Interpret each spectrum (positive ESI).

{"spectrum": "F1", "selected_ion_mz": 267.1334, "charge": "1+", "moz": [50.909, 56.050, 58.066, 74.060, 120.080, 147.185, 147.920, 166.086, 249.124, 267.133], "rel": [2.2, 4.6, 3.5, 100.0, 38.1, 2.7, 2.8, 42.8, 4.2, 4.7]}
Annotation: [M+H]+ of H-Thr-Phe-OH (C13H18N2O4); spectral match. CC(O)C(N)C(=O)NC(Cc1ccccc1)C(=O)O. Class: Organic acids and derivatives / Carboxylic acids and derivatives. RT 50 s.
Peaks:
267.133 C13H19N2O4+ (precursor)
249.124 C13H17N2O3+ (H2O lost)
166.086 C9H12NO2+ (C4H7NO2 lost)
120.080 C8H10N+ phenylalanine immonium
74.060 C3H8NO+ (C10H11NO3 lost)
58.066 C3H8N+
56.050 C3H6N+

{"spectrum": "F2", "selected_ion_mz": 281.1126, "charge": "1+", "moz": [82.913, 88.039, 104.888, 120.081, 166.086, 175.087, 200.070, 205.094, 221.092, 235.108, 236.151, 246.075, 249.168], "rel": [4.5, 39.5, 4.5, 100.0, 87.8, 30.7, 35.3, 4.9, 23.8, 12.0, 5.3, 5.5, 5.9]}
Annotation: Asp-Phe, C13H16N2O5, [M+H]+, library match (level 2). SMILES NC(CC(=O)O)C(O)=NC(Cc1ccccc1)C(=O)O. RT 59 s.
Peaks:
246.075 C13H12NO4+ (H2O + NH3 lost)
235.108 C12H15N2O3+ (CH2O2 lost)
221.092 C11H13N2O3+ (C2H4O2 lost)
200.070 C12H10NO2+ (CH7NO3 lost)
175.087 C10H11N2O+ (C3H6O4 lost)
166.086 C9H12NO2+ (C4H5NO3 lost)
120.081 C8H10N+ phenylalanine immonium
88.039 C3H6NO2+ (C10H11NO3 lost)

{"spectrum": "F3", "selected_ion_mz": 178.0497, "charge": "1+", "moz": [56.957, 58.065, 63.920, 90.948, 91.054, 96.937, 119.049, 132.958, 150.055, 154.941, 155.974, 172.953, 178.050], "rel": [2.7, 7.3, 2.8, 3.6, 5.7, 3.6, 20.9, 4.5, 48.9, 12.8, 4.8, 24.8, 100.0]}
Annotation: Ion formula C9H8NO3+; adduct and structure open. RT 87 s.
Peaks:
178.050 C9H8NO3+ (precursor)
150.055 C8H8NO2+ (CO lost)
119.049 C8H7O+ (CHNO2 lost)
91.054 C7H7+ (C2HNO3 lost)

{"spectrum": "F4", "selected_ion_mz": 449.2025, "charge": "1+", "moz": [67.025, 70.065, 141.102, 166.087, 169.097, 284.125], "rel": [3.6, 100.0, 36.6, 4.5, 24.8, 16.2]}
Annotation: Likely formula C21H28N4O7 ([M+H]+, ion C21H29N4O7+). Likely class: Polypeptides. RT 121 s.
Peaks:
284.125 C12H18N3O5+ (C9H11NO2 lost)
169.097 C8H13N2O2+
166.087 C9H12NO2+
141.102 C7H13N2O+
70.065 C4H8N+
Candidates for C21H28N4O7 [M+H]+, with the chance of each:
CC(NC(=O)C1CCCN1)C(=O)NC(CC(=O)O)C(=O)NC(Cc1ccccc1)C(=O)O (in silico) (15%)
CC(N)C(=O)N1CCCC1C(=O)NC(CC(=O)O)C(=O)NC(Cc1ccccc1)C(=O)O (in silico) (9%)
something else (76%)

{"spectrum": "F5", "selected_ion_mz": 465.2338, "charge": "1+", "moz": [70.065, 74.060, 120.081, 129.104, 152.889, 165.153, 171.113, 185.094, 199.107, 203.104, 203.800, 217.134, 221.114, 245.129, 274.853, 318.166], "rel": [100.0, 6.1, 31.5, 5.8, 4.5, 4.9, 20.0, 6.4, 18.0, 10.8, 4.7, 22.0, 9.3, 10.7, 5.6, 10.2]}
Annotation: Likely formula C22H32N4O7 ([M+H]+, ion C22H33N4O7+). Likely class: Polypeptides. RT 125 s.
Peaks:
318.166 C13H24N3O6+ (C9H9NO lost)
245.129 C14H17N2O2+
221.114 C8H17N2O5+
199.107 C9H15N2O3+
171.113 C8H15N2O2+
120.081 C8H10N+
74.060 C3H8NO+
70.065 C4H8N+
Candidates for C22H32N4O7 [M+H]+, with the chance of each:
CC(O)C(NC(=O)C(NC(=O)C1CCCN1C(=O)C(N)Cc1ccccc1)C(C)O)C(=O)O (in silico) (21%)
something else (79%)

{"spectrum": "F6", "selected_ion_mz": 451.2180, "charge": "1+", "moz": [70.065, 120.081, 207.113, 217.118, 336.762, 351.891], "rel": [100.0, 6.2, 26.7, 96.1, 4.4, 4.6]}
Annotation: Likely formula C21H30N4O7 ([M+H]+, ion C21H31N4O7+). Likely class: Polypeptides. RT 132 s.
Peaks:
217.118 C9H17N2O4+
207.113 C11H15N2O2+
120.081 C8H10N+
70.065 C4H8N+
Candidates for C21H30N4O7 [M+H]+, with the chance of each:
CC(O)C(NC(=O)C1CCCN1C(=O)C(Cc1ccccc1)NC(=O)C(N)CO)C(=O)O (in silico) (22%)
something else (78%)

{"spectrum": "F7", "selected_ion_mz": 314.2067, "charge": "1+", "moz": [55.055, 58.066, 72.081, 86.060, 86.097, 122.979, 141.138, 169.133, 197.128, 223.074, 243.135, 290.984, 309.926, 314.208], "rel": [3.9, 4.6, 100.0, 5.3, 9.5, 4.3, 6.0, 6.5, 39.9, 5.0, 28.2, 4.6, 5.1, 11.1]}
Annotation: Ion formula C15H28N3O4+; adduct and structure open. RT 141 s.
Peaks:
314.208 C15H28N3O4+ (precursor)
197.128 C10H17N2O2+ (C5H11NO2 lost)
169.133 C9H17N2O+ (C6H11NO3 lost)
141.138 C8H17N2+ (C7H11NO4 lost)
86.097 C5H12N+
86.060 C4H8NO+
72.081 C4H10N+
58.066 C3H8N+

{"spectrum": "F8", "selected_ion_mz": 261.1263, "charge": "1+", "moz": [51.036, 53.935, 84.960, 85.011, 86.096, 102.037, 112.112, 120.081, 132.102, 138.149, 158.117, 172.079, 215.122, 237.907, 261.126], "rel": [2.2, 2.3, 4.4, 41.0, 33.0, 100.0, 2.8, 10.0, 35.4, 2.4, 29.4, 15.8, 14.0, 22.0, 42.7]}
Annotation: Likely formula C11H20N2O3S ([M+H]+, ion C11H21N2O3S+). Likely class: Carboxylic acids and derivatives. RT 145 s.
Peaks:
261.126 C11H21N2O3S+ (precursor)
215.122 C10H19N2OS+ (CH2O2 lost)
172.079 C8H14NOS+ (C3H7NO2 lost)
158.117 C8H16NO2+ (C3H5NOS lost)
132.102 C6H14NO2+ (C5H7NOS lost)
120.081 C8H10N+ (C3H11NO3S lost)
102.037 C4H8NS+ (C7H13NO3 lost)
86.096 C5H12N+ (C6H9NO3S lost)
85.011 C4H5S+ (C7H16N2O3 lost)

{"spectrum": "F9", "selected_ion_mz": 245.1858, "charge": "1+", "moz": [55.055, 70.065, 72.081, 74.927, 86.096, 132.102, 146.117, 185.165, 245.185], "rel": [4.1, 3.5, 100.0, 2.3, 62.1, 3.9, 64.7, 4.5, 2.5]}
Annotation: Likely formula C12H24N2O3 ([M+H]+, ion C12H25N2O3+). RT 158 s.
Peaks:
245.185 C12H25N2O3+ (precursor)
185.165 C10H21N2O+ (C2H4O2 lost)
146.117 C7H16NO2+ (C5H9NO lost)
86.096 C5H12N+ (C7H13NO3 lost)
72.081 C4H10N+ (C8H15NO3 lost)
55.055 C4H7+ (C8H18N2O3 lost)

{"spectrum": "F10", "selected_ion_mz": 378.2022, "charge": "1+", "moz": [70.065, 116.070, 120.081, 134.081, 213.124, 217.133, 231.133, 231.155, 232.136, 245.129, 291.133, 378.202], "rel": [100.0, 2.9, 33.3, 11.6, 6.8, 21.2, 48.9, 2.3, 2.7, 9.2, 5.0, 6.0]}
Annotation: Likely formula C19H27N3O5 ([M+H]+, ion C19H28N3O5+). RT 159 s.
Peaks:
378.202 C19H28N3O5+ (precursor)
291.133 C15H19N2O4+ (C4H9NO lost)
245.129 C14H17N2O2+ (C5H11NO3 lost)
231.133 C10H19N2O4+ (C9H9NO lost)
217.133 C13H17N2O+ (C6H11NO4 lost)
213.124 C10H17N2O3+ (C9H11NO2 lost)
134.081 C5H12NO3+
120.081 C8H10N+
70.065 C4H8N+

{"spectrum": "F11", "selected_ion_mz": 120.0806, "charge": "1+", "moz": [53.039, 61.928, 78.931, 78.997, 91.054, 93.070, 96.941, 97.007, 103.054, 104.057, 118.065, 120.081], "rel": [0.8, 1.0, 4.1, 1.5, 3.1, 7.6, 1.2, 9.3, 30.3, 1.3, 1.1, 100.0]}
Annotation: Ion formula C8H10N+; adduct and structure open. May be an in-source fragment. RT 160 s.
Peaks:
120.081 C8H10N+ (precursor)
103.054 C8H7+ (NH3 lost)
93.070 C7H9+ (HCN lost)
91.054 C7H7+ (CH3N lost)

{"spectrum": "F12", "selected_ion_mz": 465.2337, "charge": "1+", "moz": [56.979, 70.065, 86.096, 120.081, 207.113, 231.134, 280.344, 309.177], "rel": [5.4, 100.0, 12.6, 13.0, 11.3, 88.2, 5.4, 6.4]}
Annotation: Likely formula C22H32N4O7 ([M+H]+, ion C22H33N4O7+). Likely class: Polypeptides. RT 163 s.
Peaks:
309.177 C11H25N4O6+ (C11H8O lost)
231.134 C10H19N2O4+
207.113 C11H15N2O2+
120.081 C8H10N+
86.096 C5H12N+
70.065 C4H8N+

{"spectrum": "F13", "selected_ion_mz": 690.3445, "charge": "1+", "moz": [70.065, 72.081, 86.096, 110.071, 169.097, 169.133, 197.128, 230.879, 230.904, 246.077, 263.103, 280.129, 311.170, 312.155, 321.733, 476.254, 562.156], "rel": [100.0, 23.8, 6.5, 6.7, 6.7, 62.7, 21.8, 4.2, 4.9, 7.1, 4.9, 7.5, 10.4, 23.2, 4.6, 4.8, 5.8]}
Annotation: Likely formula C32H47N7O10 ([M+H]+, ion C32H48N7O10+). Likely class: Carboxylic acids and derivatives. RT 179 s.
Peaks:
476.254 C28H34N3O4+
312.155 C14H22N3O5+
311.170 C13H27O8+
280.129 C13H18N3O4+
246.077 C14H8N5+
197.128 C10H17N2O2+
169.133 C9H17N2O+
169.097 C8H13N2O2+
110.071 C5H8N3+
86.096 C5H12N+
72.081 C4H10N+
70.065 C4H8N+
Candidates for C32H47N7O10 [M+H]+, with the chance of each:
CC(C)C(N)C(=O)NC(CC(=O)O)C(=O)N1CCCC1C(=O)NC(C(=O)NC(CC(N)=O)C(=O)NC(Cc1ccccc1)C(=O)O)C(C)C (in silico) (21%)
something else (79%)

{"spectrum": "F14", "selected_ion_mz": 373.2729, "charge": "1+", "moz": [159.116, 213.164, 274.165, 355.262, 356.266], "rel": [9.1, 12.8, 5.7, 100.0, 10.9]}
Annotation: Ion formula C24H37O3+; adduct and structure open. Likely class: Steroids and steroid derivatives. RT 296 s.
Peaks:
355.262 C24H35O2+ (H2O lost)
213.164 C16H21+ (C8H16O3 lost)
159.116 C12H15+

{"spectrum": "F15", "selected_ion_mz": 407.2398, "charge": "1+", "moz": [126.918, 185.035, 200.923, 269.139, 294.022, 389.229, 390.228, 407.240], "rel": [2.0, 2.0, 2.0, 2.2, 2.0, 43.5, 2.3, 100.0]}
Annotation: Likely formula C21H36O6 ([M+Na]+, ion C21H36NaO6+). RT 355 s.
Peaks:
407.240 C21H36NaO6+ (precursor)
389.229 C21H34NaO5+ (H2O lost)
269.139 C14H21O5+ (C7H15NaO lost)

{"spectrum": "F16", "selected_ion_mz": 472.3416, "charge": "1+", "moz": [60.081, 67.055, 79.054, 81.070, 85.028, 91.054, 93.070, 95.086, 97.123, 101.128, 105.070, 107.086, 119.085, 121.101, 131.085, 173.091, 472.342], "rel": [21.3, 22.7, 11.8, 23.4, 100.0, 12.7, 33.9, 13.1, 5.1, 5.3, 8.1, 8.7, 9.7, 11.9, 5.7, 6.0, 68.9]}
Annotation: Ion formula C29H46NO4+; adduct and structure open. Likely class: Fatty Acyls. RT 380 s.
Peaks:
472.342 C29H46NO4+ (precursor)
131.085 C10H11+
121.101 C9H13+
119.085 C9H11+
107.086 C8H11+
105.070 C8H9+
95.086 C7H11+
93.070 C7H9+
91.054 C7H7+
85.028 C4H5O2+
81.070 C6H9+
79.054 C6H7+
67.055 C5H7+
60.081 C3H10N+

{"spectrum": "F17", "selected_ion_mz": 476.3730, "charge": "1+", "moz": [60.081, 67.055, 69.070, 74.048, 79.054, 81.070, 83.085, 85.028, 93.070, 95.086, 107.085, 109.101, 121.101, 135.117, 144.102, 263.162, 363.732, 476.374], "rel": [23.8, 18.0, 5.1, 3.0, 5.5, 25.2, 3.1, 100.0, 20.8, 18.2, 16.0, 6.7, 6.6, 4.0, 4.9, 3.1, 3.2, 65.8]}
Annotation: Ion formula C29H50NO4+; adduct and structure open. Likely class: Fatty Acyls. RT 410 s.
Peaks:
476.374 C29H50NO4+ (precursor)
144.102 C7H14NO2+
121.101 C9H13+
109.101 C8H13+
107.085 C8H11+
95.086 C7H11+
93.070 C7H9+
85.028 C4H5O2+
81.070 C6H9+
79.054 C6H7+
69.070 C5H9+
67.055 C5H7+
60.081 C3H10N+

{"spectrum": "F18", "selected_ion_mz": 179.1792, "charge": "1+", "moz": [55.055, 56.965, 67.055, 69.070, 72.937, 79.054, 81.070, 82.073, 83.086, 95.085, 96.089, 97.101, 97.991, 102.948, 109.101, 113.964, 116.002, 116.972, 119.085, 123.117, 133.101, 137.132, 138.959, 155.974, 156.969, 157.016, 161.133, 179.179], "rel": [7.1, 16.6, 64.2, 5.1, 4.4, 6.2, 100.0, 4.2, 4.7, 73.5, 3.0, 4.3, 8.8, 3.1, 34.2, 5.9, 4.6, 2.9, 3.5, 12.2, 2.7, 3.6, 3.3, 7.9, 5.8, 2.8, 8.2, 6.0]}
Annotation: Ion formula C13H23+; adduct and structure open. RT 443 s.
Peaks:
179.179 C13H23+ (precursor)
123.117 C9H15+ (C4H8 lost)
109.101 C8H13+ (C5H10 lost)
97.101 C7H13+ (C6H10 lost)
95.085 C7H11+ (C6H12 lost)
83.086 C6H11+ (C7H12 lost)
81.070 C6H9+ (C7H14 lost)
79.054 C6H7+ (C7H16 lost)
69.070 C5H9+ (C8H14 lost)
67.055 C5H7+ (C8H16 lost)
55.055 C4H7+ (C9H16 lost)

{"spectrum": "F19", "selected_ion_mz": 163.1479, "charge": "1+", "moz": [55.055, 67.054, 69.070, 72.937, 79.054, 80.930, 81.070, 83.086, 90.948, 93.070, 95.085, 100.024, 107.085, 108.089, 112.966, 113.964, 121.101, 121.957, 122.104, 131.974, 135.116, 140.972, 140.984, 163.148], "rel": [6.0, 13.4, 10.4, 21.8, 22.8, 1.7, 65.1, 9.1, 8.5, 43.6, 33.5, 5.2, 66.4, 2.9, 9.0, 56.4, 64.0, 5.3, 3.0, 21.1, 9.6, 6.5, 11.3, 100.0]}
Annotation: Ion formula C12H19+; adduct and structure open. RT 466 s.
Peaks:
163.148 C12H19+ (precursor)
135.116 C10H15+ (C2H4 lost)
121.101 C9H13+ (C3H6 lost)
107.085 C8H11+ (C4H8 lost)
95.085 C7H11+ (C5H8 lost)
93.070 C7H9+ (C5H10 lost)
83.086 C6H11+ (C6H8 lost)
81.070 C6H9+ (C6H10 lost)
79.054 C6H7+ (C6H12 lost)
69.070 C5H9+ (C7H10 lost)
67.054 C5H7+ (C7H12 lost)
55.055 C4H7+ (C8H12 lost)

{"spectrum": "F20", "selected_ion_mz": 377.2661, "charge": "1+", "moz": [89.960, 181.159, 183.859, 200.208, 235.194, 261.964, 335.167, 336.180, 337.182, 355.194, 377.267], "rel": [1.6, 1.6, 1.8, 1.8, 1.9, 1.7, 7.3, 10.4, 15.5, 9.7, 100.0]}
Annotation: Not annotated. RT 496 s.

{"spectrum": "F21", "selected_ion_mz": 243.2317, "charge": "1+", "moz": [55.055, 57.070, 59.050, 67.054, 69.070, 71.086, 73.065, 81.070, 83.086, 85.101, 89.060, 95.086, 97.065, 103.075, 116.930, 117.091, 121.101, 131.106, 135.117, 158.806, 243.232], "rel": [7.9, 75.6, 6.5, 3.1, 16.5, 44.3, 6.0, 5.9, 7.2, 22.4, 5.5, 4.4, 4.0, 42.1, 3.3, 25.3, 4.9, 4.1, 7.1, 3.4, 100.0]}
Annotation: Likely formula C15H30O2 ([M+H]+, ion C15H31O2+). Likely class: Fatty Acyls. RT 515 s.
Peaks:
243.232 C15H31O2+ (precursor)
131.106 C7H15O2+ (C8H16 lost)
121.101 C9H13+ (C6H18O2 lost)
117.091 C6H13O2+ (C9H18 lost)
103.075 C5H11O2+ (C10H20 lost)
97.065 C6H9O+ (C9H22O lost)
95.086 C7H11+ (C8H20O2 lost)
85.101 C6H13+ (C9H18O2 lost)
83.086 C6H11+ (C9H20O2 lost)
81.070 C6H9+ (C9H22O2 lost)
73.065 C4H9O+ (C11H22O lost)
71.086 C5H11+ (C10H20O2 lost)
69.070 C5H9+ (C10H22O2 lost)
67.054 C5H7+ (C10H24O2 lost)
59.050 C3H7O+ (C12H24O lost)
57.070 C4H9+ (C11H22O2 lost)
55.055 C4H7+ (C11H24O2 lost)
Candidates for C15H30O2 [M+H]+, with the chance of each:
Methyl tetradecanoate, CCCCCCCCCCCCCC(=O)OC (10%)
something else (90%)

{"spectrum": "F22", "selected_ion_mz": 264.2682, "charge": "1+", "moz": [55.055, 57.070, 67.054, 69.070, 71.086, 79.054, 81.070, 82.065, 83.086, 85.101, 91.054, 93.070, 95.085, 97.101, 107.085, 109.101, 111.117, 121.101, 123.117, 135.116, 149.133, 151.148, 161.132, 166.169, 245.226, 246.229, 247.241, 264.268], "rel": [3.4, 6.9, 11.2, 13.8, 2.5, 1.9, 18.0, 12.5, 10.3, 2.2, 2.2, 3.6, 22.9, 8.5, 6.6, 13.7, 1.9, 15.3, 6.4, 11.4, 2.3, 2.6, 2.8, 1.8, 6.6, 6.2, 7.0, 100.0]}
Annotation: Ion formula C18H34N+; adduct and structure open. RT 527 s.
Peaks:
264.268 C18H34N+ (precursor)
247.241 C18H31+ (NH3 lost)
151.148 C11H19+ (C7H15N lost)
149.133 C11H17+ (C7H17N lost)
135.116 C10H15+ (C8H19N lost)
123.117 C9H15+ (C9H19N lost)
121.101 C9H13+ (C9H21N lost)
111.117 C8H15+ (C10H19N lost)
109.101 C8H13+ (C10H21N lost)
107.085 C8H11+ (C10H23N lost)
97.101 C7H13+ (C11H21N lost)
95.085 C7H11+ (C11H23N lost)
93.070 C7H9+ (C11H25N lost)
91.054 C7H7+ (C11H27N lost)
85.101 C6H13+ (C12H21N lost)
83.086 C6H11+ (C12H23N lost)
82.065 C5H8N+ (C13H26 lost)
81.070 C6H9+ (C12H25N lost)
79.054 C6H7+ (C12H27N lost)
71.086 C5H11+ (C13H23N lost)
69.070 C5H9+ (C13H25N lost)
67.054 C5H7+ (C13H27N lost)
57.070 C4H9+
55.055 C4H7+

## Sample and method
Organism or sample type: Mus musculus
Mass spectrometer: Q Exactive
Sample: sex: female; extract: methanol-water (1:1); material: adrenal gland; method: C18 reverse phase, positive ESI, Q Exactive
Data set: ABX 3D Mouse Plates 17-21
